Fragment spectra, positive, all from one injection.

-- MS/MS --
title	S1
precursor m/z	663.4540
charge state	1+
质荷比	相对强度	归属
495.265	1.000	C30H40O4P+
551.328	0.700	C34H48O4P+
607.390	0.192	C38H56O4P+ loss of C4H8
439.203	0.137	C26H32O4P+
663.454	0.018	precursor
383.141	0.012	C22H24O4P+
Result: Tris(2,4-di-tert-butylphenyl)phosphate, C42H63O4P, [M+H]+, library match (level 2). SMILES CC(C)(C)c1ccc(OP(=O)(Oc2ccc(C(C)(C)C)cc2C(C)(C)C)Oc2ccc(C(C)(C)C)cc2C(C)(C)C)c(C(C)(C)C)c1. RT 80.8 min.

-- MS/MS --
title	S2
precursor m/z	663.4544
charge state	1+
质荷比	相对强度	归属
495.266	1.000	C30H40O4P+
551.328	0.705	C34H48O4P+
607.390	0.179	C38H56O4P+ loss of C4H8
439.203	0.135	C26H32O4P+
663.461	0.012	precursor
383.143	0.010
Result: Tris(2,4-di-tert-butylphenyl)phosphate, C42H63O4P, [M+H]+, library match (level 2). SMILES CC(C)(C)c1ccc(OP(=O)(Oc2ccc(C(C)(C)C)cc2C(C)(C)C)Oc2ccc(C(C)(C)C)cc2C(C)(C)C)c(C(C)(C)C)c1. RT 83.0 min.

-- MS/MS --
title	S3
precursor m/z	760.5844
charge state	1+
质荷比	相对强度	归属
184.000	1.000	C3H7NO6P+
742.813	0.146
547.373	0.090	C29H56O7P+
700.354	0.081
743.611	0.074
505.173	0.069
702.461	0.067
504.165	0.050
619.571	0.042
281.042	0.041	C9H14O8P+
431.118	0.036
725.565	0.033
741.827	0.031
282.135	0.030
Result: Ion formula C42H83NO8P+; adduct and structure open. RT 84.1 min.

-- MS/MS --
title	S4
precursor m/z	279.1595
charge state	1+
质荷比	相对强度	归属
149.023	1.000	C8H5O3+
201.046	0.403
222.976	0.299
219.052	0.281
95.086	0.276	C7H11+
261.162	0.235
205.973	0.216
109.101	0.192	C8H13+
123.081	0.172	C8H11O+
223.977	0.156
261.198	0.142
107.085	0.139	C8H11+
207.973	0.137
182.992	0.136
Result: Ion formula C16H23O4+; adduct and structure open. RT 86.3 min.

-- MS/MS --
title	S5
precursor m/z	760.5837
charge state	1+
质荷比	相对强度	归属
184.027	1.000	C8H9O3P+•
742.698	0.128
743.644	0.095
547.375	0.090	C29H56O7P+
505.169	0.067
700.480	0.059
280.997	0.053
703.250	0.046
283.048	0.039
619.823	0.038
741.777	0.038
702.254	0.035
724.720	0.028
503.184	0.026
Result: Ion formula C42H83NO8P+; adduct and structure open. RT 88.3 min.

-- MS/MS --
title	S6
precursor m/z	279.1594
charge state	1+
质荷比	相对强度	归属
149.023	1.000	C8H5O3+
201.046	0.604
222.977	0.390
95.085	0.332	C7H11+
205.973	0.301
219.055	0.299
123.116	0.245	C9H15+
109.101	0.237	C8H13+
207.973	0.202
261.162	0.186
135.117	0.183	C10H15+
123.081	0.183	C8H11O+
221.115	0.178
111.080	0.164	C7H11O+
Result: Ion formula C16H23O4+; adduct and structure open. Likely class: Benzene and substituted derivatives. RT 89.4 min.

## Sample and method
Species: Homo sapiens
MS platform: LTQ Orbitrap Velos
Study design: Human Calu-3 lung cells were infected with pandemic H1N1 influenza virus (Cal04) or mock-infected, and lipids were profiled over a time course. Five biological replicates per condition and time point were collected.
Run details: strain: Calu-3; treatment: pandemic H1N1 influenza virus (Cal04); extract: MPLEx chloroform/methanol, organic phase (lipids); material: cultured lung cells, lipid extract; method: lipidomics LC-MS/MS, positive mode, C18 column, LTQ Orbitrap Velos; time: 24 h
Data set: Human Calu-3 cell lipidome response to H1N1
